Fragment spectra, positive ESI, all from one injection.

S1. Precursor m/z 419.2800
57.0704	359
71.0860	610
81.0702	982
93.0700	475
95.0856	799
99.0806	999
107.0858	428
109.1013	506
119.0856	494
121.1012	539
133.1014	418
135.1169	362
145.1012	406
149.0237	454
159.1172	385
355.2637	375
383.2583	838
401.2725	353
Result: Ion C25H39O5+, likely [M+H]+ of C25H38O5; structure open. (p = 0.77). tR 4.0 min.
Peak formulas, by exact mass: 383.2583: C25H35O3+ (loss of 2 H2O) | 355.2637: C24H35O2+ (loss of CH2O2 + H2O) | 159.1172: C12H15+ | 149.0237: C8H5O3+ | 145.1012: C11H13+ | 135.1169: C10H15+ | 133.1014: C10H13+ | 121.1012: C9H13+ | 119.0856: C9H11+ | 109.1013: C8H13+ | 107.0858: C8H11+ | 99.0806: C6H11O+ | 95.0856: C7H11+ | 93.0700: C7H9+ | 81.0702: C6H9+ | 71.0860: C5H11+ | 57.0704: C4H9+

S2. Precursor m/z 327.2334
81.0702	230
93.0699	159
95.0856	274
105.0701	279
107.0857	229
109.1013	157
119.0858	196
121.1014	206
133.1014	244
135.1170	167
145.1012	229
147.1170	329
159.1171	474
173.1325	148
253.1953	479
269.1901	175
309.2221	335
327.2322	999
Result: The ion is C22H31O2+. (p = 1.00). tR 4.1 min.
Peak formulas, by exact mass: 327.2322: precursor | 309.2221: C22H29O+ (loss of H2O) | 269.1901: C19H25O+ (loss of C3H6O) | 253.1953: C19H25+ (loss of C3H6O2) | 173.1325: C13H17+ | 159.1171: C12H15+ | 147.1170: C11H15+ | 145.1012: C11H13+ | 135.1170: C10H15+ | 133.1014: C10H13+ | 121.1014: C9H13+ | 119.0858: C9H11+ | 109.1013: C8H13+ | 107.0857: C8H11+ | 105.0701: C8H9+ | 95.0856: C7H11+ | 93.0699: C7H9+ | 81.0702: C6H9+

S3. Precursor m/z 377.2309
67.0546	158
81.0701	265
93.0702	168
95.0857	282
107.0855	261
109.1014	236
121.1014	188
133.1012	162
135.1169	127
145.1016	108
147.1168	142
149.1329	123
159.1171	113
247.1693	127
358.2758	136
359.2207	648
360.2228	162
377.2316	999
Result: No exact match. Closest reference: Alfaxalone, CC(=O)C1CCC2C3CCC4CC(O)CCC4(C)C3C(=O)CC12C ([M+H]+ 333.2424), shifted by +43.9898 (+CO2). That gives C22H32O5 ([M+H]+). The link is tentative. tR 4.1 min.
Peak formulas, by exact mass: 377.2316: precursor | 359.2207: C22H31O4+ (loss of H2O) | 159.1171: C12H15+ | 149.1329: C11H17+ | 147.1168: C11H15+ | 145.1016: C11H13+ | 135.1169: C10H15+ | 133.1012: C10H13+ | 121.1014: C9H13+ | 109.1014: C8H13+ | 107.0855: C8H11+ | 95.0857: C7H11+ | 93.0702: C7H9+ | 81.0701: C6H9+ | 67.0546: C5H7+

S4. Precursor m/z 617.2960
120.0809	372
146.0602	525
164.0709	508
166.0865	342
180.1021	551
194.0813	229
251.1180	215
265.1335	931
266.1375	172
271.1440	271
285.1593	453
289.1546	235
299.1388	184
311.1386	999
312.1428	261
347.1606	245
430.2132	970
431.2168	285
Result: Ion C34H41N4O7+, likely [M+H]+ of C34H40N4O7; structure open. (p = 0.98). tR 4.1 min.
Candidates for C34H40N4O7 [M+H]+, with the chance of each: 0.11 C=CC1=C(C)C(Cc2[nH]c(C3c4[nH]c(Cc5[nH]c(C=O)c(C)c5CC)c(C)c4C(O)C3C(=O)O)c(CCC(=O)O)c2C)NC1=O (in silico) | 0.89 something else
Peak formulas, by exact mass: 430.2132: C26H28N3O3+ | 347.1606: C18H23N2O5+ | 311.1386: C18H19N2O3+ | 299.1388: C17H19N2O3+ | 289.1546: C16H21N2O3+ | 285.1593: C17H21N2O2+ | 271.1440: C16H19N2O2+ | 265.1335: C17H17N2O+ | 251.1180: C16H15N2O+ | 194.0813: C10H12NO3+ | 180.1021: C10H14NO2+ | 166.0865: C9H12NO2+ | 164.0709: C9H10NO2+ | 146.0602: C9H8NO+ | 120.0809: C8H10N+

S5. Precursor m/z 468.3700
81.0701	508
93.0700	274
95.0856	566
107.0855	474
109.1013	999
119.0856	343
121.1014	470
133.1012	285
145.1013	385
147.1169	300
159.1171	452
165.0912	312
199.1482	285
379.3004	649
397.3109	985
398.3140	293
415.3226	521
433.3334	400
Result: Ion C27H50NO5+, likely [M+NH4]+ of C27H46O5; structure open. (p = 0.96). tR 4.1 min.
Peak formulas, by exact mass: 433.3334: C27H45O4+ (loss of H2O + NH3) | 415.3226: C27H43O3+ (loss of 2 H2O + NH3) | 397.3109: C27H41O2+ (loss of H9NO3) | 379.3004: C27H39O+ (loss of H11NO4) | 199.1482: C15H19+ | 165.0912: C10H13O2+ | 159.1171: C12H15+ | 147.1169: C11H15+ | 145.1013: C11H13+ | 133.1012: C10H13+ | 121.1014: C9H13+ | 119.0856: C9H11+ | 109.1013: C8H13+ | 107.0855: C8H11+ | 95.0856: C7H11+ | 93.0700: C7H9+ | 81.0701: C6H9+

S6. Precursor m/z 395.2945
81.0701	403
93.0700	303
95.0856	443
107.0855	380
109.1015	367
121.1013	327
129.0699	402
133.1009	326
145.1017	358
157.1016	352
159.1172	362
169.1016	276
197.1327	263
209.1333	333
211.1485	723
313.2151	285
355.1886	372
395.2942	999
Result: The ion is C27H39O2+. Likely class: Steroids and steroid derivatives. (p = 0.99). tR 4.2 min.
Peak formulas, by exact mass: 395.2942: precursor | 313.2151: C21H29O2+ (loss of C6H10) | 211.1485: C16H19+ | 209.1333: C16H17+ | 197.1327: C15H17+ | 169.1016: C13H13+ | 159.1172: C12H15+ | 157.1016: C12H13+ | 145.1017: C11H13+ | 133.1009: C10H13+ | 129.0699: C10H9+ | 121.1013: C9H13+ | 109.1015: C8H13+ | 107.0855: C8H11+ | 95.0856: C7H11+ | 93.0700: C7H9+ | 81.0701: C6H9+

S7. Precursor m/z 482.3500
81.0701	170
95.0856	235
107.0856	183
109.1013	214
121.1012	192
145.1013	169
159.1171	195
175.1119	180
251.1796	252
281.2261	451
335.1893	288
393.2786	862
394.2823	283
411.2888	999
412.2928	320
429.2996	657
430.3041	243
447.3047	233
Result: Ion C27H48NO6+, likely [M+NH4]+ of C27H44O6; structure open. (p = 0.96). tR 4.3 min.
Candidates for C27H44O6 [M+NH4]+, with the chance of each: 0.11 CC(CC=CC(CO)C(=O)O)C1CCC2C3C(O)CC4CC(O)CCC4(C)C3CC(O)C12C | 0.89 something else
Peak formulas, by exact mass: 429.2996: C27H41O4+ (loss of 2 H2O + NH3) | 411.2888: C27H39O3+ (loss of H9NO3) | 393.2786: C27H37O2+ (loss of H11NO4) | 251.1796: C19H23+ | 175.1119: C12H15O+ | 159.1171: C12H15+ | 145.1013: C11H13+ | 121.1012: C9H13+ | 109.1013: C8H13+ | 107.0856: C8H11+ | 95.0856: C7H11+ | 81.0701: C6H9+

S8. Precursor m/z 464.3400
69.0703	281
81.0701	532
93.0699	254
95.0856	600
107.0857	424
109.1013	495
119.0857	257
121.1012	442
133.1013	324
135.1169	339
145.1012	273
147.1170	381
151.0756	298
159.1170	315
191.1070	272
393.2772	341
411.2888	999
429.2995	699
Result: Ion formula probably C27H46NO5+. This ion alone may not settle the call. (p = 0.60). tR 4.4 min.
Peak formulas, by exact mass: 429.2995: C27H41O4+ (loss of H2O + NH3) | 411.2888: C27H39O3+ (loss of 2 H2O + NH3) | 393.2772: C27H37O2+ (loss of H9NO3) | 191.1070: C12H15O2+ | 159.1170: C12H15+ | 151.0756: C9H11O2+ | 147.1170: C11H15+ | 145.1012: C11H13+ | 135.1169: C10H15+ | 133.1013: C10H13+ | 121.1012: C9H13+ | 119.0857: C9H11+ | 109.1013: C8H13+ | 107.0857: C8H11+ | 95.0856: C7H11+ | 93.0699: C7H9+ | 81.0701: C6H9+ | 69.0703: C5H9+

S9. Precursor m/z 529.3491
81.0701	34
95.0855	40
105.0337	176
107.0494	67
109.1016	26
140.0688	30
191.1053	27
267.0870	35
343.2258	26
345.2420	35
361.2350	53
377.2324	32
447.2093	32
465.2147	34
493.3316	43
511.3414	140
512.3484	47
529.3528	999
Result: Ion C30H50NaO6+, likely [M+Na]+ of C30H50O6; structure open. (p = 0.96). tR 4.6 min.
Peak formulas, by exact mass: 529.3528: precursor | 512.3484: C30H49NaO5+• | 511.3414: C30H48NaO5+ (loss of H2O) | 361.2350: C20H34NaO4+ | 267.0870: C13H15O6+ | 191.1053: C10H16NaO2+ | 109.1016: C8H13+ | 107.0494: C7H7O+ | 105.0337: C7H5O+ | 95.0855: C7H11+ | 81.0701: C6H9+

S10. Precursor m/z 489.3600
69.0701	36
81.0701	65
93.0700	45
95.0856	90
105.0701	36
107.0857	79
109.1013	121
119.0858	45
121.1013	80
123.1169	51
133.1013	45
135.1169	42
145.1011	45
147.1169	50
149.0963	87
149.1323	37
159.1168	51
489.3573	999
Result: The ion is C30H49O5+. (p = 0.99). tR 4.7 min.
Peak formulas, by exact mass: 489.3573: precursor | 159.1168: C12H15+ | 149.1323: C11H17+ | 149.0963: C10H13O+ | 147.1169: C11H15+ | 145.1011: C11H13+ | 135.1169: C10H15+ | 133.1013: C10H13+ | 123.1169: C9H15+ | 121.1013: C9H13+ | 119.0858: C9H11+ | 109.1013: C8H13+ | 107.0857: C8H11+ | 105.0701: C8H9+ | 95.0856: C7H11+ | 93.0700: C7H9+ | 81.0701: C6H9+ | 69.0701: C5H9+

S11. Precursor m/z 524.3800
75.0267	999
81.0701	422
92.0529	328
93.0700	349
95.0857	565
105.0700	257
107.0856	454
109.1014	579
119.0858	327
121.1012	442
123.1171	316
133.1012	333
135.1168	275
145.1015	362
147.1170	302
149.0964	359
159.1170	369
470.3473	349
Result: Ion C30H54NO4S+, likely [M+H]+ of C30H53NO4S; structure open. (p = 0.95). tR 4.7 min.
Candidates for C30H53NO4S [M+H]+, with the chance of each: 0.22 CSCCNC(=O)C(C)CCCC(C)C1CCC2C3C(O)CC4CC(O)CCC4(C)C3CC(O)C12C (in silico) | 0.78 something else
Peak formulas, by exact mass: 470.3473: C30H48NOS+ (loss of 3 H2O) | 159.1170: C12H15+ | 149.0964: C10H13O+ | 147.1170: C11H15+ | 145.1015: C11H13+ | 135.1168: C10H15+ | 133.1012: C10H13+ | 123.1171: C9H15+ | 121.1012: C9H13+ | 119.0858: C9H11+ | 109.1014: C8H13+ | 107.0856: C8H11+ | 105.0700: C8H9+ | 95.0857: C7H11+ | 93.0700: C7H9+ | 92.0529: C3H10NS+ | 81.0701: C6H9+ | 75.0267: C3H7S+

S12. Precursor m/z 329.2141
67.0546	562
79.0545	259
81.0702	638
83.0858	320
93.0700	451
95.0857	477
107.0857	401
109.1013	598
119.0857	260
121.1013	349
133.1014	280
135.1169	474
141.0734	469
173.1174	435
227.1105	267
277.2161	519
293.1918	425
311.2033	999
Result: Level 4: C18H30FO4+. tR 4.9 min.
Peak formulas, by exact mass: 311.2033: C18H28FO3+ (loss of H2O) | 293.1918: C18H26FO2+ (loss of 2 H2O) | 173.1174: C9H17O3+ | 135.1169: C10H15+ | 133.1014: C10H13+ | 121.1013: C9H13+ | 119.0857: C9H11+ | 109.1013: C8H13+ | 107.0857: C8H11+ | 95.0857: C7H11+ | 93.0700: C7H9+ | 83.0858: C6H11+ | 81.0702: C6H9+ | 67.0546: C5H7+

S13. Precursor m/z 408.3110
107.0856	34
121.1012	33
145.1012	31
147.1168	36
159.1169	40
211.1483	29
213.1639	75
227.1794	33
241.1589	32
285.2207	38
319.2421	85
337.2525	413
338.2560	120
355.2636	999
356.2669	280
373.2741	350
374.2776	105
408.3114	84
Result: The ion is C24H42NO4+. (p = 1.00). tR 5.0 min.
Peak formulas, by exact mass: 408.3114: precursor | 373.2741: C24H37O3+ (loss of H2O + NH3) | 355.2636: C24H35O2+ (loss of 2 H2O + NH3) | 337.2525: C24H33O+ (loss of H9NO3) | 319.2421: C24H31+ (loss of H11NO4) | 213.1639: C16H21+ | 159.1169: C12H15+

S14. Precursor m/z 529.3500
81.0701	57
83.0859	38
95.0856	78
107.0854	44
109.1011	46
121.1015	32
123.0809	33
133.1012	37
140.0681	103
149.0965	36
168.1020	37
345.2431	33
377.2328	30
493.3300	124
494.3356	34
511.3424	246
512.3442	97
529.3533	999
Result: Ion C30H50NaO6+, likely [M+Na]+ of C30H50O6; structure open. (p = 0.96). tR 5.0 min.
Candidates for C30H50O6 [M+Na]+, with the chance of each: 0.05 CC(=CC1C(C(C)=CCC(O)CC(O)C(C)CC(C)C)C(C)=CC2(C)C(O)CC(O)C(C)C12)C(=O)O (in silico) | 0.03 Levantilide B, CCC(=O)CCCC1OC(=O)C=CC=CCC(O)CC(O)C(C)C(O)C(C)CC(C)=CC(C)CC1C | 0.03 CC(=CC1C(C(C)=CCC(O)CC(O)C(C)CC(C)C)C(C)=CC2(C)C(O)C(O)CC(C)C12)C(=O)O (in silico) | 0.89 something else
Peak formulas, by exact mass: 529.3533: precursor | 511.3424: C30H48NaO5+ (loss of H2O) | 377.2328: C22H33O5+ | 345.2431: C22H33O3+ | 149.0965: C10H13O+ | 133.1012: C10H13+ | 123.0809: C8H11O+ | 121.1015: C9H13+ | 109.1011: C8H13+ | 107.0854: C8H11+ | 95.0856: C7H11+ | 83.0859: C6H11+ | 81.0701: C6H9+

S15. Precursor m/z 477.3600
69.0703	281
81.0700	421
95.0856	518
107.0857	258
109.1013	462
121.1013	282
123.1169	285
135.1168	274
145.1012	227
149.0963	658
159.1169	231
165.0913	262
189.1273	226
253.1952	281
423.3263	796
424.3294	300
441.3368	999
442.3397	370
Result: Ion formula probably C29H49O5+. This ion alone may not settle the call. (p = 0.56). tR 5.1 min.
Peak formulas, by exact mass: 441.3368: C29H45O3+ (loss of 2 H2O) | 423.3263: C29H43O2+ (loss of 3 H2O) | 253.1952: C19H25+ | 189.1273: C13H17O+ | 165.0913: C10H13O2+ | 159.1169: C12H15+ | 149.0963: C10H13O+ | 145.1012: C11H13+ | 135.1168: C10H15+ | 123.1169: C9H15+ | 121.1013: C9H13+ | 109.1013: C8H13+ | 107.0857: C8H11+ | 95.0856: C7H11+ | 81.0700: C6H9+ | 69.0703: C5H9+

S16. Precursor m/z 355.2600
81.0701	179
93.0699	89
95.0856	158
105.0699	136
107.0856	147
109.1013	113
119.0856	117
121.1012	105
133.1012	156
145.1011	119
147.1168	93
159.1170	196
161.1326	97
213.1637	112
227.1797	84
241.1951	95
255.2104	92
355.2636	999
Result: Precursor ion composition C22H36NaO2+; no structure assigned. tR 5.2 min.
Peak formulas, by exact mass: 355.2636: precursor | 255.2104: C19H27+ | 241.1951: C18H25+ | 227.1797: C17H23+ | 213.1637: C16H21+ | 161.1326: C12H17+ | 159.1170: C12H15+ | 147.1168: C11H15+ | 145.1011: C11H13+ | 133.1012: C10H13+ | 121.1012: C9H13+ | 119.0856: C9H11+ | 109.1013: C8H13+ | 107.0856: C8H11+ | 105.0699: C8H9+ | 95.0856: C7H11+ | 93.0699: C7H9+ | 81.0701: C6H9+

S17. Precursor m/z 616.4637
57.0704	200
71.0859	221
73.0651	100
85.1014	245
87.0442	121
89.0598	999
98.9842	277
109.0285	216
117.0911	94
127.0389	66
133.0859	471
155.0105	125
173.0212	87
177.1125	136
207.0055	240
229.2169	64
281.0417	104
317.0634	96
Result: Ion C30H66NO11+, likely [M+NH4]+ of C30H62O11; structure open. (p = 0.93). tR 5.2 min.
Candidates for C30H62O11 [M+NH4]+, with the chance of each: 0.46 CCCCCCCCCCOCCOCCOCCOCCOCCOCCOCCOCCOCCOCCO | 0.54 something else
Peak formulas, by exact mass: 229.2169: C14H29O2+ | 177.1125: C8H17O4+ | 133.0859: C6H13O3+ | 127.0389: C6H7O3+ | 117.0911: C6H13O2+ | 109.0285: C6H5O2+ | 89.0598: C4H9O2+ | 87.0442: C4H7O2+ | 85.1014: C6H13+ | 73.0651: C4H9O+ | 71.0859: C5H11+ | 57.0704: C4H9+

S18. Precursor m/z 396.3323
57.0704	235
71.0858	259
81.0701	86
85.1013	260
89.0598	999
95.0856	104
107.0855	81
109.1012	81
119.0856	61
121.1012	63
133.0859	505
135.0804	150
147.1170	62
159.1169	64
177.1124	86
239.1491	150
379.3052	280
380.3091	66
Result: Ion C20H46NO6+, likely [M+NH4]+ of C20H42O6; structure open. (p = 0.95). tR 5.2 min.
Candidates for C20H42O6 [M+NH4]+, with the chance of each: 0.52 2-[2-[2-[2-(2-decoxyethoxy)ethoxy]ethoxy]ethoxy]ethanol, CCCCCCCCCCOCCOCCOCCOCCOCCO | 0.06 CCCCC(C)CCCCOCCOCCOCCOCCOCCO | 0.05 CCCCCCC(C)CCOCCOCCOCCOCCOCCO | 0.04 CC(C)CCCCCCCOCCOCCOCCOCCOCCO | 0.04 CCCCCC(C)CCCOCCOCCOCCOCCOCCO | 0.29 something else
Peak formulas, by exact mass: 379.3052: C20H43O6+ (loss of NH3) | 239.1491: C10H23O6+ | 177.1124: C8H17O4+ | 159.1169: C12H15+ | 147.1170: C11H15+ | 135.0804: C9H11O+ | 133.0859: C6H13O3+ | 121.1012: C9H13+ | 119.0856: C9H11+ | 109.1012: C8H13+ | 107.0855: C8H11+ | 95.0856: C7H11+ | 89.0598: C4H9O2+ | 85.1013: C6H13+ | 81.0701: C6H9+ | 71.0858: C5H11+ | 57.0704: C4H9+

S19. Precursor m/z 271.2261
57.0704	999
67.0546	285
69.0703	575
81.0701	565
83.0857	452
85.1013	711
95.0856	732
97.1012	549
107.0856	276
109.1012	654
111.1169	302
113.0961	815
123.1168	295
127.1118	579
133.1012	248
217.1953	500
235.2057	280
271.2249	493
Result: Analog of FA 18:2;O; mass difference -26.0157, -C2H2. So [M+H]+ of C16H30O3. The scaffold is a hypothesis. tR 5.2 min.
Peak formulas, by exact mass: 271.2249: precursor | 235.2057: C16H27O+ (loss of 2 H2O) | 217.1953: C16H25+ (loss of 3 H2O) | 133.1012: C10H13+ | 127.1118: C8H15O+ | 123.1168: C9H15+ | 113.0961: C7H13O+ | 111.1169: C8H15+ | 109.1012: C8H13+ | 107.0856: C8H11+ | 97.1012: C7H13+ | 95.0856: C7H11+ | 85.1013: C6H13+ | 83.0857: C6H11+ | 81.0701: C6H9+ | 69.0703: C5H9+ | 67.0546: C5H7+ | 57.0704: C4H9+

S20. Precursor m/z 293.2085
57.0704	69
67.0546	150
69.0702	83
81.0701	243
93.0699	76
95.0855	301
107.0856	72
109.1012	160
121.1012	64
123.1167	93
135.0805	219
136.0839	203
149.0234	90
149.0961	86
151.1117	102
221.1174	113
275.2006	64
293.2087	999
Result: The ion is C16H30NaO3+. This ion alone may not settle the call. (p = 0.94). tR 5.2 min.
Peak formulas, by exact mass: 293.2087: precursor | 151.1117: C10H15O+ | 149.0961: C10H13O+ | 135.0805: C9H11O+ | 123.1167: C9H15+ | 121.1012: C9H13+ | 109.1012: C8H13+ | 107.0856: C8H11+ | 95.0855: C7H11+ | 93.0699: C7H9+ | 81.0701: C6H9+ | 69.0702: C5H9+ | 67.0546: C5H7+ | 57.0704: C4H9+

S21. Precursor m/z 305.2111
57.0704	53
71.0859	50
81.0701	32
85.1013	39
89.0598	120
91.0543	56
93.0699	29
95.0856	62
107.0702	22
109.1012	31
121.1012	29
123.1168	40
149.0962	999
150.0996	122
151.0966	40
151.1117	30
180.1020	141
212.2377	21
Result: Level 3: related to the [M+H]+ ion of 5'-Carboxy-alpha-chromanol, Cc1c(C)c2c(c(C)c1O)CCC(C)(CCCC(C)C(=O)O)O2, with -O (-15.9949 Da). Ion C19H29O3+, neutral C19H28O3. Most simply one oxygen fewer (a deoxy form), position undetermined. Treat the relationship as a lead only. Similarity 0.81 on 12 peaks. tR 5.4 min.
Peak formulas, by exact mass: 151.1117: C10H15O+ | 149.0962: C10H13O+ | 123.1168: C9H15+ | 121.1012: C9H13+ | 109.1012: C8H13+ | 95.0856: C7H11+ | 93.0699: C7H9+ | 85.1013: C6H13+ | 81.0701: C6H9+ | 57.0704: C4H9+

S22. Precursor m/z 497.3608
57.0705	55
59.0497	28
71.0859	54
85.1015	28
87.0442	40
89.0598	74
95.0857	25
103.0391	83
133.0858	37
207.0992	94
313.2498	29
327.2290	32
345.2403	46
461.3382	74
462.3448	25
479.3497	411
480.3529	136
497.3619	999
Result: Ion C30H50NaO4+, likely [M+Na]+ of C30H50O4; structure open. Likely class: Prenol lipids. (p = 0.93). tR 5.5 min.
Peak formulas, by exact mass: 497.3619: precursor | 479.3497: C30H48NaO3+ (loss of H2O) | 345.2403: C20H34NaO3+ | 327.2290: C20H32NaO2+ | 313.2498: C20H34NaO+ | 207.0992: C10H16NaO3+ | 103.0391: C4H7O3+ | 95.0857: C7H11+ | 87.0442: C4H7O2+ | 85.1015: C6H13+ | 71.0859: C5H11+ | 59.0497: C3H7O+ | 57.0705: C4H9+

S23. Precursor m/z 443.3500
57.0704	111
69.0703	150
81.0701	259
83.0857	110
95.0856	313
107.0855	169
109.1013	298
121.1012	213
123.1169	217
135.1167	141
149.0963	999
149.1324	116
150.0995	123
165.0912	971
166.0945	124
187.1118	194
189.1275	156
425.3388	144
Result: Level 3: related to the [M+H]+ ion of 11-oxo-alpha-amyrin, CC1CCC2(C)CCC3(C)C(=CC(=O)C4C5(C)CCC(O)C(C)(C)C5CCC43C)C2C1C, with +O -CH2 (+1.9793 Da). Formula C29H46O3, [M+H]+. The scaffold is a hypothesis. tR 5.5 min.
Peak formulas, by exact mass: 189.1275: C13H17O+ | 165.0912: C10H13O2+ | 149.1324: C11H17+ | 149.0963: C10H13O+ | 135.1167: C10H15+ | 123.1169: C9H15+ | 121.1012: C9H13+ | 109.1013: C8H13+ | 107.0855: C8H11+ | 95.0856: C7H11+ | 83.0857: C6H11+ | 81.0701: C6H9+ | 69.0703: C5H9+ | 57.0704: C4H9+

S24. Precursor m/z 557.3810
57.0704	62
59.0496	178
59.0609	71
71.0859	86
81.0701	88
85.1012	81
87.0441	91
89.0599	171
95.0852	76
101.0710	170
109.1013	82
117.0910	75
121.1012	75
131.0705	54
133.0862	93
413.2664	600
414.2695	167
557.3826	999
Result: Ion C32H54NaO6+, likely [M+Na]+ of C32H54O6; structure open. (p = 0.92). tR 5.5 min.
Candidates for C32H54O6 [M+Na]+, with the chance of each: 0.48 CCCCCCCC(=O)OC1CCC2(C)C(C1)CC(O)C1C2CC(O)C2(C)C(C(C)CCC(=O)O)CCC12 | 0.09 CCCCCCOC(=O)CCCC(C)(C)c1cc(O)c(C(C)(C)CCCC(=O)OCCCCCC)cc1O | 0.43 something else
Peak formulas, by exact mass: 557.3826: precursor | 413.2664: C24H38NaO4+ | 131.0705: C6H11O3+ | 121.1012: C9H13+ | 117.0910: C6H13O2+ | 109.1013: C8H13+ | 95.0852: C7H11+ | 87.0441: C4H7O2+ | 85.1012: C6H13+ | 81.0701: C6H9+ | 71.0859: C5H11+ | 59.0496: C3H7O+ | 57.0704: C4H9+

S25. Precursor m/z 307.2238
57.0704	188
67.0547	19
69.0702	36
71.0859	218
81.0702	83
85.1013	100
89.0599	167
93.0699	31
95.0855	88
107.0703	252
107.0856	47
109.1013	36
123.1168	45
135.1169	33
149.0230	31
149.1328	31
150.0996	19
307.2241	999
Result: The ion is C17H32NaO3+. This ion alone may not settle the call. (p = 0.94). tR 5.6 min.
Peak formulas, by exact mass: 307.2241: precursor | 149.1328: C11H17+ | 135.1169: C10H15+ | 123.1168: C9H15+ | 109.1013: C8H13+ | 107.0856: C8H11+ | 107.0703: C4H11O3+ | 95.0855: C7H11+ | 93.0699: C7H9+ | 85.1013: C6H13+ | 81.0702: C6H9+ | 71.0859: C5H11+ | 69.0702: C5H9+ | 67.0547: C5H7+ | 57.0704: C4H9+

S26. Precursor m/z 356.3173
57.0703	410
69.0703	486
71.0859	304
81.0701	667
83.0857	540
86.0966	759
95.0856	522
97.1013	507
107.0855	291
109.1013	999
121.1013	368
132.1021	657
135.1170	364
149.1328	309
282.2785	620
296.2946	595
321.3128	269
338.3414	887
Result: Ion C21H42NO3+, likely [M+H]+ of C21H41NO3; structure open. (p = 0.94). tR 5.6 min.
Peak formulas, by exact mass: 296.2946: C19H38NO+ (loss of C2H4O2) | 282.2785: C18H36NO+ (loss of C3H6O2) | 149.1328: C11H17+ | 135.1170: C10H15+ | 132.1021: C6H14NO2+ | 121.1013: C9H13+ | 109.1013: C8H13+ | 107.0855: C8H11+ | 97.1013: C7H13+ | 95.0856: C7H11+ | 86.0966: C5H12N+ | 83.0857: C6H11+ | 81.0701: C6H9+ | 71.0859: C5H11+ | 69.0703: C5H9+ | 57.0703: C4H9+

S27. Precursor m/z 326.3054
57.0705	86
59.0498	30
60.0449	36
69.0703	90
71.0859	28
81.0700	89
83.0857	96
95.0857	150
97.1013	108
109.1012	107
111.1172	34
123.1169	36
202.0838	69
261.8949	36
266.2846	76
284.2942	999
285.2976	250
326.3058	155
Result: The ion is C20H40NO2+. (p = 1.00). tR 5.8 min.
Peak formulas, by exact mass: 326.3058: precursor | 284.2942: C18H38NO+ (loss of C2H2O) | 266.2846: C18H36N+ (loss of C2H4O2) | 109.1012: C8H13+ | 97.1013: C7H13+ | 95.0857: C7H11+ | 83.0857: C6H11+ | 81.0700: C6H9+ | 69.0703: C5H9+ | 57.0705: C4H9+

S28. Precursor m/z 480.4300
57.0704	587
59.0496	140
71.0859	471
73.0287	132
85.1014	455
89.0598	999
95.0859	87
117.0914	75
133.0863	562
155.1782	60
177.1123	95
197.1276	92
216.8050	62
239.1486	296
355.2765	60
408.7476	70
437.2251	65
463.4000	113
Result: Ion C26H58NO6+, likely [M+NH4]+ of C26H54O6; structure open. Likely class: Organooxygen compounds. (p = 0.95). tR 5.9 min.
Candidates for C26H54O6 [M+NH4]+, with the chance of each: 0.48 2-[2-[2-[2-(2-hexadecoxyethoxy)ethoxy]ethoxy]ethoxy]ethanol, CCCCCCCCCCCCCCCCOCCOCCOCCOCCOCCO | 0.52 something else
Peak formulas, by exact mass: 463.4000: C26H55O6+ (loss of NH3) | 239.1486: C10H23O6+ | 117.0914: C6H13O2+ | 95.0859: C7H11+ | 85.1014: C6H13+ | 73.0287: C3H5O2+ | 71.0859: C5H11+ | 59.0496: C3H7O+ | 57.0704: C4H9+

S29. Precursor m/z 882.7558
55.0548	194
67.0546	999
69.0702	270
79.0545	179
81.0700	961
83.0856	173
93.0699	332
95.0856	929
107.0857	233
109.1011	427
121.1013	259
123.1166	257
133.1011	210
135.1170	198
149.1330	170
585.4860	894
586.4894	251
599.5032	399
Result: Lipid: TG 53:6 (C56H96O6, [M+NH4]+). Sum composition; the individual chains are not resolved. tR 6.1 min.
Peak formulas, by exact mass: 599.5032: C39H67O4+ | 585.4860: C38H65O4+ | 149.1330: C11H17+ | 135.1170: C10H15+ | 133.1011: C10H13+ | 123.1166: C9H15+ | 121.1013: C9H13+ | 109.1011: C8H13+ | 107.0857: C8H11+ | 95.0856: C7H11+ | 93.0699: C7H9+ | 83.0856: C6H11+ | 81.0700: C6H9+ | 79.0545: C6H7+ | 69.0702: C5H9+ | 67.0546: C5H7+ | 55.0548: C4H7+

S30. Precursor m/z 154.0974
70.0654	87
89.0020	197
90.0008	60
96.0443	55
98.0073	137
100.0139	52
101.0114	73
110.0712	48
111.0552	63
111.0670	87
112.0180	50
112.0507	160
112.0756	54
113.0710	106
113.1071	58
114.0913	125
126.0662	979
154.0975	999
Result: The ion is C7H12N3O+. (p = 1.00). tR 6.2 min.
Peak formulas, by exact mass: 154.0975: precursor | 126.0662: C5H8N3O+ (loss of C2H4) | 114.0913: C6H12NO+ (loss of CN2) | 113.0710: C5H9N2O+ (loss of C2H3N) | 112.0756: C6H10NO+ (loss of CH2N2) | 112.0507: C4H6N3O+ (loss of C3H6) | 111.0552: C5H7N2O+ (loss of C2H5N) | 110.0712: C5H8N3+ (loss of C2H4O) | 96.0443: C5H6NO+ (loss of C2H6N2) | 70.0654: C4H8N+ (loss of C3H4N2O)

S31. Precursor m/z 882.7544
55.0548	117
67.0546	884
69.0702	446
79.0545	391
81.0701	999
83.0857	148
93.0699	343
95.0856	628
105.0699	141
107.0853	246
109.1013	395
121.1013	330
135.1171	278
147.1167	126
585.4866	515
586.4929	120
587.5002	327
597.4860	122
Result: Level 3: TG 53:6 | C56H96O6 | [M+NH4]+. Sum composition; the individual chains are not resolved. tR 6.7 min.
Peak formulas, by exact mass: 597.4860: C39H65O4+ | 587.5002: C38H67O4+ | 585.4866: C38H65O4+ | 147.1167: C11H15+ | 135.1171: C10H15+ | 121.1013: C9H13+ | 109.1013: C8H13+ | 107.0853: C8H11+ | 105.0699: C8H9+ | 95.0856: C7H11+ | 93.0699: C7H9+ | 83.0857: C6H11+ | 81.0701: C6H9+ | 79.0545: C6H7+ | 69.0702: C5H9+ | 67.0546: C5H7+ | 55.0548: C4H7+

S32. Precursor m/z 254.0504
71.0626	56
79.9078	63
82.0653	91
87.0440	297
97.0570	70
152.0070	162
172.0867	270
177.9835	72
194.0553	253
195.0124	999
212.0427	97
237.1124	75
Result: Ion C8H11ClF2N3O2+; neutral C8H10ClF2N3O2, RDBE 4; structure open. tR 6.7 min.
Peak formulas, by exact mass: 195.0124: C6H6ClF2N2O+ (loss of C2H5NO) | 152.0070: C5H5ClF2N+ | 97.0570: C2H7F2N2+ | 87.0440: C4H7O2+ | 82.0653: C5H8N+

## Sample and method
Sample origin: Rattus norvegicus
Mass spectrometer: Q Exactive
Run details: material: feces
Study: ONR RatStudy
